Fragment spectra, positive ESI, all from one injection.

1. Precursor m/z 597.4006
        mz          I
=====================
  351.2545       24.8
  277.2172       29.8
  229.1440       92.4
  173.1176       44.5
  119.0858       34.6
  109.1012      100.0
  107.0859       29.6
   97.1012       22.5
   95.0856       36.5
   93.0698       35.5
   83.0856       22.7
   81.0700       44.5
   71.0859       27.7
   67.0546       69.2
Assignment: Peaks explained: 229.1440 C12H21O4+, 109.1012 C8H13+. Ion formula C33H57O9+; adduct and structure open. Estimated probability 0.92. Retention 6.1 min.

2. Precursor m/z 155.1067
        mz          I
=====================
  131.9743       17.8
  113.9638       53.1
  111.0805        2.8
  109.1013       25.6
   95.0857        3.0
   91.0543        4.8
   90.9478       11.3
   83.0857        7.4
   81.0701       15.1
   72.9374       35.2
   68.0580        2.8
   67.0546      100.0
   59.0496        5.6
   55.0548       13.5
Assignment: Ion C9H15O2+, likely [M+H]+ of C9H14O2; structure open. Estimated probability 0.92. Retention 6.1 min.

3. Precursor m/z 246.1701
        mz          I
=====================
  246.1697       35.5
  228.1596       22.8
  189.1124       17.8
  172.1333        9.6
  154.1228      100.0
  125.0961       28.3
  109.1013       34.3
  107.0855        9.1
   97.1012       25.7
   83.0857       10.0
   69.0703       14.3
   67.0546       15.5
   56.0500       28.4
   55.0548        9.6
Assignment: Ion formula C12H24NO4+; adduct and structure open. Estimated probability 1.00. Retention 6.1 min.

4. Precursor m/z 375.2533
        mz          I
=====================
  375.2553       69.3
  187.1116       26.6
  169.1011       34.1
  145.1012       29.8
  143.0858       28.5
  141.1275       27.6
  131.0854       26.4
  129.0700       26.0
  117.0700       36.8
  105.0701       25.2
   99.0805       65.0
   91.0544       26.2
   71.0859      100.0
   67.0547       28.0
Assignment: Ion formula C23H35O4+; adduct and structure open. Estimated probability 0.99. Retention 6.1 min.

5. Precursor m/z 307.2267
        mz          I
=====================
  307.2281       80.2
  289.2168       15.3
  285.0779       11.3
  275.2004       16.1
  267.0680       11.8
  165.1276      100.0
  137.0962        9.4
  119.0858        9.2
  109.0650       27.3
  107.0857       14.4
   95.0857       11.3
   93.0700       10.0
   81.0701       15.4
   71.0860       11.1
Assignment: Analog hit: FA 18:3;O2 | [M+H-H2O]+ | delta +14.0157 | +CH2. Ion formula C19H31O3+. The formula is firmer than the structure. Retention 6.1 min.

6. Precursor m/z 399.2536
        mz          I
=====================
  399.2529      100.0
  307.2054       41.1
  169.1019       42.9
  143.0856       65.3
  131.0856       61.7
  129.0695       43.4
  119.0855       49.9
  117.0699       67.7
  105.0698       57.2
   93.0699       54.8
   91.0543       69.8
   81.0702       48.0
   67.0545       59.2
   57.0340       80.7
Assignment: Ion formula C25H35O4+; adduct and structure open. Estimated probability 0.96. Retention 6.1 min.

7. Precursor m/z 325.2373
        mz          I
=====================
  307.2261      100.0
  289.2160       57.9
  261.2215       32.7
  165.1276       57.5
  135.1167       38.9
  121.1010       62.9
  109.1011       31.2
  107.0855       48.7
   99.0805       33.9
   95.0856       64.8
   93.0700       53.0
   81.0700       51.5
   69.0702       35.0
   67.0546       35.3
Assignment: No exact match. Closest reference: 8-hydroxy-8-(3-octyloxiran-2-yl)octanoic acid, CCCCCCCCC1OC1C(O)CCCCCCC(=O)O ([M+H-H2O]+ 297.2424), shifted by +27.9949 (+CO). That gives C19H33O4+. The link is tentative. Retention 6.2 min.

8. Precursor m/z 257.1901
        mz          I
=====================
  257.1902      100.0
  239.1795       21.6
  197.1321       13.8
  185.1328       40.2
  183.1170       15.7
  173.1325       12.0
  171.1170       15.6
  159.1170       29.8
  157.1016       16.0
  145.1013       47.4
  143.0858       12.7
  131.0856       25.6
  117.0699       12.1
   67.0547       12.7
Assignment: Ion formula C18H25O+; adduct and structure open. Estimated probability 1.00. Retention 6.2 min.

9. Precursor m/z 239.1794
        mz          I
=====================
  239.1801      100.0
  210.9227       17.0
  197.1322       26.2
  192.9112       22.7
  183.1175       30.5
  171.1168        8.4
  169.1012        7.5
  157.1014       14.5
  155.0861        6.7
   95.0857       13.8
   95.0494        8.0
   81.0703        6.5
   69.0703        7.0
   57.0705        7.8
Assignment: Ion formula C18H23+; adduct and structure open. Estimated probability 0.98. Retention 6.2 min.
Possible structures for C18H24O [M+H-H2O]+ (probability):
- CC12CCCC1c1ccc3c(c1CC2)CCC(O)C3, p=18%
- Cc1ccc2c(c1)C13CCCCC1(O)C(CCC3)C2, p=6%
- none of these, p=76%

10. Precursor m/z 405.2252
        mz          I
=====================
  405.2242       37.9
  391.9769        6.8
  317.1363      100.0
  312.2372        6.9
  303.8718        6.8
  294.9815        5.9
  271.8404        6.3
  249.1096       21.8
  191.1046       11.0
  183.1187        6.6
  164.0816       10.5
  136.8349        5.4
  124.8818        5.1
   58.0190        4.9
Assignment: Unknown. Retention 6.2 min.

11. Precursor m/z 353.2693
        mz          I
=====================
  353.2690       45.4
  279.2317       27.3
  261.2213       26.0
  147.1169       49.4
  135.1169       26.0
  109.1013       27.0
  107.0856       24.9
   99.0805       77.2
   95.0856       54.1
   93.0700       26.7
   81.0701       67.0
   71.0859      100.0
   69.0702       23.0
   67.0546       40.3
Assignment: Assigned ions: 99.0805 C6H11O+, 71.0859 C5H11+. Ion formula C21H37O4+; adduct and structure open. Estimated probability 1.00. Retention 6.3 min.

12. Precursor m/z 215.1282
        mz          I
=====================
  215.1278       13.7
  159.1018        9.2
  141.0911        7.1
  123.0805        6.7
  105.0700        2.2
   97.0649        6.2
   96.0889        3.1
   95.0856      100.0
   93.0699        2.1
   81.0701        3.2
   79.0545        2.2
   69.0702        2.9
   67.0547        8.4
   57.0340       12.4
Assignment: Ion C11H19O4+, likely [M+H]+ of C11H18O4; structure open. Estimated probability 0.89. Retention 6.3 min.

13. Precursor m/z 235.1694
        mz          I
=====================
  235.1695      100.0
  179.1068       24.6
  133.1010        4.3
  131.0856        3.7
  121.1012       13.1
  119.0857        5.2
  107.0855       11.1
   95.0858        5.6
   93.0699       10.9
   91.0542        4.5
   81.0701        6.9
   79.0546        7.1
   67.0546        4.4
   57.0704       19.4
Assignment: Assigned ions: 179.1068 C11H15O2+, 121.1012 C9H13+, 107.0855 C8H11+, 57.0704 C4H9+. Ion C15H23O2+, likely [M+H]+ of C15H22O2; structure open. Estimated probability 0.99. Retention 6.3 min.
Possible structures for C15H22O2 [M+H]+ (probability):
- 3,5-Ditert-butyl-4-hydroxybenzaldehyde, CC(C)(C)c1cc(C=O)cc(C(C)(C)C)c1O, p=30%
- 3,5-Di-tert-butylbenzoic acid, CC(C)(C)c1cc(C(=O)O)cc(C(C)(C)C)c1, p=6%
- 3,5-Di-tert-butylsalicylaldehyde, CC(C)(C)c1cc(C=O)c(O)c(C(C)(C)C)c1, p=6%
- none of these, p=58%

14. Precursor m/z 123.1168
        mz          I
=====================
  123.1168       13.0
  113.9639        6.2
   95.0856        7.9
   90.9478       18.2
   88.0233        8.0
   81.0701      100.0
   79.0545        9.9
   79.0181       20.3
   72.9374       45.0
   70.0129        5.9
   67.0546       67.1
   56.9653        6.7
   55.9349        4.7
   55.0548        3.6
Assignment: Ion formula C9H15+; adduct and structure open. May be an in-source fragment. Estimated probability 1.00. Retention 6.3 min.

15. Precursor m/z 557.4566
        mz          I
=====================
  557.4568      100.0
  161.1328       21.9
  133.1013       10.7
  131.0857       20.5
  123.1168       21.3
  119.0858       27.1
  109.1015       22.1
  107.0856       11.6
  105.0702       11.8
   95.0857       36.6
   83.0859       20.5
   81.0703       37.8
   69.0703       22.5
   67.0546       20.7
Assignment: Main product ions: 119.0858 C9H11+, 95.0857 C7H11+, 81.0703 C6H9+, 69.0703 C5H9+. Ion formula C36H61O4+; adduct and structure open. Estimated probability 1.00. Retention 6.4 min.

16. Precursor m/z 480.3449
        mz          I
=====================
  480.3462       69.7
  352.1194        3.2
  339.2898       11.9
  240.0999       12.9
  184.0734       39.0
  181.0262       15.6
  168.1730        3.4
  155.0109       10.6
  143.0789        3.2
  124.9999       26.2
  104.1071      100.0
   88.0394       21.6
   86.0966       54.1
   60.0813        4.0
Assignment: Ion C24H51NO6P+, likely [M+H]+ of C24H50NO6P; structure open. Class: Glycerophospholipids. Estimated probability 0.95. Retention 6.4 min.

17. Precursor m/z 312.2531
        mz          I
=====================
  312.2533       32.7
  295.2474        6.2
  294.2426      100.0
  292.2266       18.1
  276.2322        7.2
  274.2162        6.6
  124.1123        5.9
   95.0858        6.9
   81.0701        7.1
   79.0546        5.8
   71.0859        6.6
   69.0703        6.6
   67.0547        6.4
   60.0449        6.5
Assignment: Fragment formulas: 294.2426 C18H32NO2+, 276.2322 C18H30NO+, 81.0701 C6H9+. Ion formula C18H34NO3+; adduct and structure open. Estimated probability 0.92. Retention 6.5 min.

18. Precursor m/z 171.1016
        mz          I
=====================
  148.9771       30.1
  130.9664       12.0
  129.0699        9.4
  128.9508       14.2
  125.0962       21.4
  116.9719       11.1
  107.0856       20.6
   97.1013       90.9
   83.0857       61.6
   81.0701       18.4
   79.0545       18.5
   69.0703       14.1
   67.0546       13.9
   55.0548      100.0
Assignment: Fragment formulas: 97.1013 C7H13+, 83.0857 C6H11+, 55.0548 C4H7+. Ion formula C9H15O3+; adduct and structure open. Estimated probability 1.00. Retention 6.5 min.

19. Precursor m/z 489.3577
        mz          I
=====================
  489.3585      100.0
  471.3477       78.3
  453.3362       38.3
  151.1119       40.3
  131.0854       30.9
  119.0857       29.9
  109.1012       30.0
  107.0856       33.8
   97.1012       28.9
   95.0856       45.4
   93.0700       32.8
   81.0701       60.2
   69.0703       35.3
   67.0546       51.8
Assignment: Ion formula C30H49O5+; adduct and structure open. Estimated probability 0.99. Retention 6.5 min.

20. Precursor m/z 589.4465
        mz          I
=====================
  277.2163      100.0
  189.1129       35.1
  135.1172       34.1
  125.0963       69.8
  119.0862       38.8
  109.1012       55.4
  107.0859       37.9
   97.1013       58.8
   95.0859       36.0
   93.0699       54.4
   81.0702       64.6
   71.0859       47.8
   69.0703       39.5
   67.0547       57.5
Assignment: Assigned ions: 277.2163 C18H29O2+, 125.0963 C8H13O+, 109.1012 C8H13+, 97.1013 C7H13+, 81.0702 C6H9+, 67.0547 C5H7+. Ion formula C36H61O6+; adduct and structure open. Estimated probability 0.99. Retention 6.5 min.

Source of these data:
Species: Mus musculus
Instrument: Q Exactive
Study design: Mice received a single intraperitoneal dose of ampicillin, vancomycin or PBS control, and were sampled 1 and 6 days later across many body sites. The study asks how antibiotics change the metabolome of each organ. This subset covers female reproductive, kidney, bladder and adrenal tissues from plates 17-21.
Material: uterus
Extract: methanol-water (1:1)
Sex: female
Method: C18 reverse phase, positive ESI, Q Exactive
Study: ABX 3D Mouse Plates 17-21
